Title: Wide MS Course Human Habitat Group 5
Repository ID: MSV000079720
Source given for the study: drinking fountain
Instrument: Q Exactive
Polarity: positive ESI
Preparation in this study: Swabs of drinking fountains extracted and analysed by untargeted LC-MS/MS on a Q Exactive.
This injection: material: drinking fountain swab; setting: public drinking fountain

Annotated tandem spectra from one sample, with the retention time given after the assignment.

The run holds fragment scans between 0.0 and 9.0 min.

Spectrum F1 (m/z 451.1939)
81.0340;10.7 (C5H5O+)
99.0445;10.0 (C5H7O2+)
123.0442;16.7 (C7H7O2+)
137.0597;19.1 (C8H9O2+)
147.0439;30.8 (C9H7O2+)
147.0803;10.6 (C10H11O+)
149.0597;17.5 (C9H9O2+)
153.0546;12.7 (C8H9O3+)
155.0701;34.4 (C8H11O3+)
161.0598;11.1 (C10H9O2+)
167.0701;89.1 (C9H11O3+)
175.0751;89.3 (C11H11O2+)
176.0785;11.6
181.0495;56.1 (C9H9O4+)
181.0856;70.3 (C10H13O3+)
182.0895;9.3
191.0819;22.9
193.0857;24.6 (C11H13O3+)
205.0857;11.9 (C12H13O3+)
271.1009;11.8
301.1065;22.5 (C17H17O5+)
307.1275;10.4
329.1380;31.5 (C19H21O5+)
330.1413;10.0
346.1404;15.2 (C19H22O6+•)
347.1483;100.0 (C19H23O6+)
348.1520;24.5
421.1857;16.2 (C22H29O8+ (CH2O lost))
ID: Ion C23H31O9+, likely [M+H]+ of C23H30O9; structure open. It comes off at 2.5 min.

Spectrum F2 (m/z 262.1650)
81.0704;40.6 (C6H9+)
95.0859;14.8 (C7H11+)
97.0652;12.0 (C6H9O+)
99.0445;15.5 (C5H7O2+)
101.0601;27.3 (C5H9O2+)
109.0651;14.0 (C7H9O+)
111.0820;10.7
116.0709;22.7
120.0810;15.4
121.1028;10.3
123.0806;13.8
129.0547;16.6 (C6H9O3+)
139.0770;13.7
149.0980;13.3
151.1120;10.9 (C10H15O+)
163.1118;21.9 (C11H15O+ (CH9NO4 lost))
167.1066;53.3 (C10H15O2+ (C2H9NO3 lost))
179.1066;28.9 (C11H15O2+ (CH9NO3 lost))
181.1219;17.1 (C11H17O2+ (CH7NO3 lost))
183.1379;11.1 (C11H19O2+ (CH5NO3 lost))
191.1065;36.9 (C12H15O2+ (H9NO3 lost))
193.1221;11.4
197.1170;42.2 (C11H17O3+ (CH7NO2 lost))
209.1171;100.0 (C12H17O3+ (2 H2O + NH3 lost))
210.1205;13.2
227.1275;53.4 (C12H19O4+ (H2O + NH3 lost))
245.1379;89.8 (C12H21O5+ (NH3 lost))
246.1458;14.7
ID: Composition C12H24NO5+; not identified further. It comes off at 2.0 min.

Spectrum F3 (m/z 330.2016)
85.0401;25.3 (C3H5N2O+)
95.0859;4.2 (C7H11+)
99.0554;4.0 (C4H7N2O+)
107.0492;2.5
113.0712;2.6
116.0707;42.7 (C5H10NO2+)
137.0707;18.8 (C7H9N2O+)
149.0598;3.0
154.1223;9.9 (C9H16NO+)
155.0814;2.6
155.1064;9.9 (C9H15O2+)
159.0763;3.5
165.0655;3.1
182.0921;23.8 (C8H12N3O2+)
183.0760;2.9
185.0803;3.8
197.0805;5.2 (C10H13O4+)
197.1281;9.6 (C10H17N2O2+)
200.1026;100.0 (C8H14N3O3+)
201.1061;10.2
215.1386;25.5 (C10H19N2O3+)
216.1421;3.8
249.1593;5.5 (C14H21N2O2+ (CH7NO3 lost))
267.1700;3.2
294.1789;2.5
312.1906;17.8 (C15H26N3O4+ (H2O lost))
313.1978;2.8
330.2013;67.6 (precursor)
ID: Ion C15H28N3O5+; neutral C15H27N3O5, RDBE 4; structure open. It comes off at 1.9 min.

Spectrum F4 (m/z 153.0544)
79.0547;5.0 (C6H7+ (C2H2O3 lost))
81.0704;6.0 (C6H9+ (C2O3 lost))
91.0547;2.2
93.0703;10.0
95.0495;100.0 (C6H7O+ (C2H2O2 lost))
95.0859;3.6
96.0528;7.9
97.0651;3.4
107.0493;3.0
107.0858;9.7
109.0650;5.4 (C7H9O+ (CO2 lost))
109.1014;3.7
110.0364;7.9
111.0445;8.1 (C6H7O2+ (C2H2O lost))
111.0806;9.4
113.9639;4.4
125.0597;26.0 (C7H9O2+ (CO lost))
125.0961;3.4
126.0632;2.3
131.9741;2.5
135.0440;2.8
135.0803;6.1
139.0388;14.1 (C7H7O3+ (CH2 lost))
153.0545;14.8 (precursor)
ID: Composition C8H9O3+; not identified further. May be an in-source fragment. It comes off at 1.8 min.

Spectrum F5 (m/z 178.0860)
81.0705;2.6 (C6H9+ (C4H3NO2 lost))
91.0546;7.6 (C7H7+ (C3H5NO2 lost))
93.0702;3.1 (C7H9+ (C3H3NO2 lost))
95.0494;4.4 (C6H7O+ (C4H5NO lost))
105.0702;5.1 (C8H9+ (C2H3NO2 lost))
107.0493;3.1 (C7H7O+ (C3H5NO lost))
107.0857;3.2 (C8H11+ (C2HNO2 lost))
109.0650;3.8 (C7H9O+ (C3H3NO lost))
109.1013;2.5
117.0572;4.2
119.0492;28.3 (C8H7O+ (C2H5NO lost))
119.0856;7.7 (C9H11+ (CHNO2 lost))
121.0648;5.3 (C8H9O+ (C2H3NO lost))
132.0806;8.3 (C9H10N+ (CH2O2 lost))
133.0647;4.3 (C9H9O+ (CH3NO lost))
133.1010;14.6
134.0962;9.1 (C9H12N+ (CO2 lost))
135.0803;5.3
137.0595;4.5 (C8H9O2+ (C2H3N lost))
137.0959;7.6
147.0439;56.1 (C9H7O2+ (CH5N lost))
148.0471;2.8
151.0754;3.6 (C9H11O2+ (HCN lost))
151.1116;5.9
160.0755;58.1 (C10H10NO+ (H2O lost))
161.0788;6.7
161.0957;8.4
178.0860;100.0 (precursor)
ID: Ion C10H12NO2+, likely [M+H]+ of C10H11NO2; structure open. It comes off at 1.7 min.

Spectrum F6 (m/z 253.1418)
93.0703;6.8 (C7H9+)
95.0496;16.3 (C6H7O+)
95.0859;9.3 (C7H11+)
99.0444;22.6 (C5H7O2+)
107.0858;10.6 (C8H11+)
109.0650;21.9 (C7H9O+)
111.0806;8.4 (C7H11O+)
121.0649;7.0 (C8H9O+)
123.0805;15.4
125.0598;10.6 (C7H9O2+)
135.0803;10.6
137.0959;8.2 (C9H13O+)
139.0754;7.2 (C8H11O2+)
149.0959;9.6
153.0908;11.2
159.0802;17.9 (C11H11O+ (C3H10O3 lost))
175.1113;15.0 (C12H15O+ (C2H6O3 lost))
177.0908;14.9 (C11H13O2+ (C3H8O2 lost))
189.1272;7.8 (C13H17O+ (CH2O2 + H2O lost))
191.1064;11.5 (C12H15O2+ (C2H6O2 lost))
195.1037;8.6
207.1003;6.9
217.1223;11.9 (C14H17O2+ (2 H2O lost))
219.1015;17.0 (C13H15O3+ (CH6O lost))
235.0951;13.2
235.1356;19.9
237.1116;19.6 (C13H17O4+ (CH4 lost))
253.1448;100.0 (precursor)
ID: Composition C14H21O4+; not identified further. Another ion of the same compound would help confirm this. It comes off at 2.1 min.

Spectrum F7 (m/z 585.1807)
85.0289;3.3 (C4H5O2+)
97.0288;4.0 (C5H5O2+)
123.0441;47.0 (C7H7O2+)
124.0475;3.8
127.0389;3.1 (C6H7O3+)
139.0388;100.0 (C7H7O3+)
140.0423;8.5
140.0680;3.1
147.0440;11.4 (C9H7O2+)
151.0390;4.3 (C8H7O3+)
163.0387;5.5 (C9H7O3+)
165.0545;21.2 (C9H9O3+)
169.0518;2.0
181.0521;3.5
205.0499;3.1 (C11H9O4+)
207.0655;5.1 (C11H11O4+)
235.0595;4.7 (C12H11O5+)
253.0695;2.8
271.0808;7.0 (C12H15O7+)
273.0754;3.3 (C15H13O5+)
291.0858;50.5 (C15H15O6+)
292.0893;8.9
383.0938;3.8
ID: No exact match. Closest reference: Catechin 3-O-glucose, OCC1OC(OC2Cc3c(O)cc(O)cc3OC2c2ccc(O)c(O)c2)C(O)C(O)C1O ([M+H]+ 453.1391), shifted by +132.0423 (+C5H8O4). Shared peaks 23, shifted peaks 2. Ion C26H33O15+, neutral C26H32O15. It comes off at 1.6 min.

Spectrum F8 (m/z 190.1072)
81.0704;17.3 (C6H9+)
93.0703;8.6 (C7H9+ (CH7NO4 lost))
95.0495;4.9 (C6H7O+ (C2H9NO3 lost))
105.0713;4.1
105.9632;5.2
107.0858;6.3
109.0650;22.0 (C7H9O+ (CH7NO3 lost))
111.0442;8.3 (C6H7O2+ (C2H9NO2 lost))
116.9663;11.1
121.9663;6.7
127.0754;21.0 (C7H11O2+ (CH5NO2 lost))
131.0856;8.0
133.0665;4.5
133.1011;5.4
135.0821;4.0
137.0596;89.9 (C8H9O2+ (2 H2O + NH3 lost))
138.0629;7.8
139.9820;17.1
145.1011;5.4
147.1185;5.2
149.0980;11.2
155.0701;41.2 (C8H11O3+ (H2O + NH3 lost))
156.0756;4.2
160.0505;4.7
162.0569;8.0
167.9769;29.9
173.0807;100.0 (C8H13O4+ (NH3 lost))
174.0866;10.8
ID: Ion C8H16NO4+, likely [M+NH4]+ of C8H12O4; structure open. It comes off at 1.4 min.
